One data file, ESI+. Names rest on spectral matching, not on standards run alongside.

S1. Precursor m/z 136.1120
55.9347, 1
76.9332, 1
91.0541, 6 = C7H7+ loss of C2H7N
117.9594, 1
119.0491, 1
121.0887, 7 = C8H11N+•
125.9613, 1
136.1120, 100 = C9H14N+ (precursor)
Best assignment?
The ion is C9H14N+. (p = 1.00). It comes off at 1.0 min.

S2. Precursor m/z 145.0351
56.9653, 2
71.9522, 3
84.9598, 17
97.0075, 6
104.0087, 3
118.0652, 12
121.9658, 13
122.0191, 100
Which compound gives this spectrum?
Not annotated. It comes off at 1.1 min.

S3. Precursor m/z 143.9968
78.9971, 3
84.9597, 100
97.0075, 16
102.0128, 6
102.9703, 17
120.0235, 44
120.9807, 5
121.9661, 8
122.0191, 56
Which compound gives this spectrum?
No annotation. It comes off at 1.8 min.

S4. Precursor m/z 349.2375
72.0968, 6
81.0703, 8 = C6H9+
84.0523, 9
91.0545, 7 = C7H7+
95.0851, 8 = C7H11+
133.1010, 7 = C10H13+
145.1001, 12 = C11H13+
147.1164, 13 = C11H15+
158.8213, 7
159.1167, 10 = C12H15+
230.0090, 7
349.2365, 100 = C21H33O4+ (precursor)
Annotation?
The ion is C21H33O4+. (p = 0.93). It comes off at 3.3 min.
Ranked candidates for C21H32O4 [M+H]+: CC(=O)OC1CCC2(C)C3CCC4(C)C(=O)CCC4C3CCC2(O)C1, p=0.11; CC(=O)OC1CCC2(CO)C(CCC3C4CCC(=O)C4(C)CCC32)C1, p=0.09; CC(=O)OC1CCC2C3CCC4(O)C(=O)CCCC4(C)C3CCC12C, p=0.09; CC(=O)OC1CCC2C3C(O)CC4CC(=O)CCC4(C)C3CCC12C, p=0.06; CC(=O)OOC1CCC2(C)C(CCC3C4CCC(=O)C4(C)CCC32)C1, p=0.04; something else, p=0.61

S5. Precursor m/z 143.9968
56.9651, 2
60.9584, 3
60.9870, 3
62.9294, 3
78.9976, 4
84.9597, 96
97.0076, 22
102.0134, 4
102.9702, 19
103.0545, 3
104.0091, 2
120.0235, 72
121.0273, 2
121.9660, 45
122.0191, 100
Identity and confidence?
Unknown. It comes off at 3.4 min.

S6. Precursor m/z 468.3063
95.0602, 5 = C5H7N2+
110.0712, 66 = C5H8N3+
141.9158, 4
156.0766, 100 = C6H10N3O2+
191.0090, 4
468.3051, 22 = C24H42N3O6+ (precursor)
Annotation?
The ion is C24H42N3O6+. (p = 1.00). It comes off at 3.6 min.

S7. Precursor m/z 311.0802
64.8842, 2
82.9625, 2
108.0444, 31 = C6H6NO+
155.0686, 5
156.0113, 69 = C6H6NO2S+ (piece *S(=O)(=O)c1ccc(N)cc1)
156.0766, 80 = C6H10N3O2+ (piece *Nc1cc(OC)nc(OC)n1)
218.0231, 12 = C6H8N3O4S+ (piece *S(=O)(=O)Nc1cc(OC)nc(OC)n1)
245.1033, 18 = C12H13N4O2+ loss of H2O2S
271.8823, 3
311.0799, 100 = C12H15N4O4S+ (precursor)
What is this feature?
Putatively Sulfadimethoxine (C12H14N4O4S, [M+H]+): COc1cc(NS(=O)(=O)c2ccc(N)cc2)nc(OC)n1 Regioisomers cannot be ruled out by MS2. It comes off at 3.8 min.

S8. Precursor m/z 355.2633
67.0544, 2 = C5H7+
81.0699, 4 = C6H9+
95.0854, 5 = C7H11+
105.0699, 3 = C8H9+
107.0856, 3 = C8H11+
119.0859, 5 = C9H11+
127.1679, 3
133.1011, 6 = C10H13+
145.1009, 6 = C11H13+
147.1167, 5 = C11H15+
159.1169, 6 = C12H15+
161.1325, 4 = C12H17+
173.1321, 3 = C13H17+
199.1480, 13 = C15H19+
213.1631, 7 = C16H21+
273.1855, 3 = C18H25O2+ loss of C6H10
337.2529, 4 = C24H33O+ loss of H2O
355.2635, 100 = C24H35O2+ (precursor)
What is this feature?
The ion is C24H35O2+. Class: Steroids and steroid derivatives. (p = 1.00). It comes off at 3.8 min.

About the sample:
Species: Rattus
Acquired on: Q Exactive
Preparation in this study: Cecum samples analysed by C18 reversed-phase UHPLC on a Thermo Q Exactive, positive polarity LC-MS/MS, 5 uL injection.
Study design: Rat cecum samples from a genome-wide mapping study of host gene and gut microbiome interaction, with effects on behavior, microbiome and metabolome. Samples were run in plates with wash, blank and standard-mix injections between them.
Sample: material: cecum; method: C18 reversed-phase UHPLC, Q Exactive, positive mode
Dataset: SEED - Rat Cecum
Tags: SEED, CMI, rat, cecum
